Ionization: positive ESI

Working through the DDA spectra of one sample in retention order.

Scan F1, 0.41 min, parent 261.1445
70.065  5 (C4H8N+)
84.044  6 (C4H6NO+)
84.081  10 (C5H10N+)
86.096  100 (C5H12N+)
87.100  6
130.050  8 (C5H8NO3+)
144.102  5
148.061  25 (C5H10NO4+)
216.032  4
261.144  12 (precursor)
Annotation?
Level 3: C11H20N2O5 | [M+H]+ | Leu-Glu or isomer | CC(C)CC(N)C(=O)NC(CCC(=O)O)C(=O)O. Belongs to Organic acids and derivatives > Carboxylic acids and derivatives.

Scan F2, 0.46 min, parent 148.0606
84.044  100 (C4H6NO+ (CH2O2 + H2O lost))
84.081  5
85.048  5
87.044  3
88.039  3
102.055  33 (C4H8NO2+ (CH2O2 lost))
105.034  3
130.050  29 (C5H8NO3+ (H2O lost))
148.061  8 (precursor)
What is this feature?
[M+H]+, C5H9NO4, NC(CCC(=O)O)C(=O)O, glutamic acid [level 2]. Compound class: Organic acids and derivatives > Carboxylic acids and derivatives. Possibly an in-source product of F1.

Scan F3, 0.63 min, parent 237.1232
81.034  3
84.081  3
120.081  100 (C8H10N+)
121.084  8
155.107  4
192.102  4
219.113  4
220.098  5 (C12H14NO3+ (NH3 lost))
237.123  15 (precursor)
Best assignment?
Likely formula C12H16N2O3 ([M+H]+, ion C12H17N2O3+). Estimated probability 0.82.

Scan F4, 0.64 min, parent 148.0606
84.045  100 (C4H6NO+ (CH2O2 + H2O lost))
84.081  6
85.048  6
87.044  4
88.039  3
102.055  32 (C4H8NO2+ (CH2O2 lost))
105.034  7
130.050  31 (C5H8NO3+ (H2O lost))
130.967  4
148.061  7 (precursor)
Best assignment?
C5H9NO4, seen as [M+H]+. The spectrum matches glutamic acid, NC(CCC(=O)O)C(=O)O (MSI level 2). Belongs to Carboxylic acids and derivatives.

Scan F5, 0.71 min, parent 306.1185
69.034  11 (C4H5O+)
81.034  8 (C5H5O+)
85.028  52 (C4H5O2+)
97.028  14 (C5H5O2+)
98.096  7
109.029  29 (C6H5O2+)
127.039  100 (C6H7O3+)
128.043  8
145.050  28 (C6H9O4+)
159.092  11
What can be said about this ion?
Likely formula C12H16O8 ([M+NH4]+, ion C12H20NO8+). Likely class: Organooxygen compounds. Estimated probability 0.97.
Ranked candidates for C12H16O8 [M+NH4]+: 2-(2,4-dihydroxyphenoxy)-6-(hydroxymethyl)oxane-3,4,5-triol, OCC1OC(Oc2ccc(O)cc2O)C(O)C(O)C1O (0.07); Glucosylisomaltol, CC(=O)c1occc1OC1OC(CO)C(O)C(O)C1O (0.05); 2-(2,5-dihydroxyphenoxy)-6-(hydroxymethyl)oxane-3,4,5-triol, OCC1OC(Oc2cc(O)ccc2O)C(O)C(O)C1O (0.03); O=c1cccc(COC2OC(CO)C(O)C(O)C2O)o1 (0.03); none of these (0.82)

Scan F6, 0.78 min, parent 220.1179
111.044  39 (C6H7O2+)
121.065  18 (C8H9O+ (CH9NO4 lost))
127.039  63 (C6H7O3+ (C3H11NO2 lost))
141.091  22 (C8H13O2+ (CH5NO3 lost))
143.070  34 (C7H11O3+ (C2H7NO2 lost))
149.060  23 (C9H9O2+ (H9NO3 lost))
167.070  33 (C9H11O3+ (2 H2O + NH3 lost))
175.123  31
185.081  100 (C9H13O4+ (H2O + NH3 lost))
203.092  17 (C9H15O5+ (NH3 lost))
Best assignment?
Likely formula C9H14O5 ([M+NH4]+, ion C9H18NO5+). Estimated probability 0.99.

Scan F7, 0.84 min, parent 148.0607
84.044  100 (C4H6NO+ (CH2O2 + H2O lost))
84.081  7
85.048  4
101.060  5
102.055  30 (C4H8NO2+ (CH2O2 lost))
105.034  15
107.951  3
130.050  27 (C5H8NO3+ (H2O lost))
130.967  7
148.061  7 (precursor)
Best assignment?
Formula C5H9NO4, ion [M+H]+. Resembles glutamic acid (NC(CCC(=O)O)C(=O)O) but not peak for peak; possibly an isomer. Class: Organic acids and derivatives > Carboxylic acids and derivatives.

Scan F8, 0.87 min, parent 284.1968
81.045  16 (C4H5N2+)
107.061  16 (C6H7N2+)
124.087  41 (C6H10N3+)
125.071  25 (C6H9N2O+)
142.098  44 (C6H12N3O+)
222.076  28
248.176  12 (C14H22N3O+ (2 H2O lost))
266.186  100 (C14H24N3O2+ (H2O lost))
267.190  18
284.197  78 (precursor)
Best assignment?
Likely formula C14H25N3O3 ([M+H]+, ion C14H26N3O3+). Estimated probability 0.95.
Ranked candidates for C14H25N3O3 [M+H]+: CCCCCC(O)CC(=O)NC(CO)Cc1cnc[nH]1 (in silico) (0.07); CCC(O)CCCCC(=O)NC(CO)Cc1cnc[nH]1 (in silico) (0.03); O=C(CCCCCCCO)NC(CO)Cc1cnc[nH]1 (in silico) (0.03); none of these (0.87)

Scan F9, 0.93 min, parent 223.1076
120.081  100 (C8H10N+ phenylalanine immonium)
121.084  8
155.975  7
156.982  4
166.086  61 (C9H12NO2+ (C2H3NO lost))
167.090  5
177.102  21 (C10H13N2O+ (CH2O2 lost))
183.099  4
200.973  5
223.107  6 (precursor)
Best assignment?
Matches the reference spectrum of Glycyl-L-phenylalanine. Formula C11H14N2O3, ion [M+H]+, structure NCC(=O)NC(Cc1ccccc1)C(=O)O. Compound class: Organic acids and derivatives > Carboxylic acids and derivatives.

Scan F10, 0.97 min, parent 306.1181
56.050  36 (C3H6N+)
69.034  17 (C4H5O+)
84.081  20 (C5H10N+)
85.028  59 (C4H5O2+)
109.029  22 (C6H5O2+)
127.039  100 (C6H7O3+)
129.102  25
134.027  41
145.050  41 (C6H9O4+)
223.075  20
What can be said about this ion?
The ion is C12H20NO8+. Another ion of the same compound would help confirm this. Estimated probability 0.91.

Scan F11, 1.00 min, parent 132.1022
69.070  4 (C5H9+ (CH5NO2 lost))
72.937  16
86.097  100 (C5H12N+ (CH2O2 lost))
87.100  6
90.948  5
113.964  14
122.019  5
132.102  5 (precursor)
What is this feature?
Likely formula C6H13NO2 ([M+H]+, ion C6H14NO2+). Likely class: Carboxylic acids and derivatives. Estimated probability 0.99.
Ranked candidates for C6H13NO2 [M+H]+: Leucine, CC(C)CC(N)C(=O)O (0.23); Isoleucine, CCC(C)C(N)C(=O)O (0.12); Norleucine, CCCCC(N)C(=O)O (0.05); none of these (0.60)

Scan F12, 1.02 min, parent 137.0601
81.070  26 (C6H9+ (C2O2 lost))
91.054  54 (C7H7+ (CH2O2 lost))
93.070  16 (C7H9+ (CO2 lost))
95.049  17 (C6H7O+ (C2H2O lost))
109.065  41 (C7H9O+ (CO lost))
110.060  18
113.964  16
119.049  16 (C8H7O+ (H2O lost))
128.951  20
137.060  100 (precursor)
Identity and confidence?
The ion is C8H9O2+. Estimated probability 1.00.
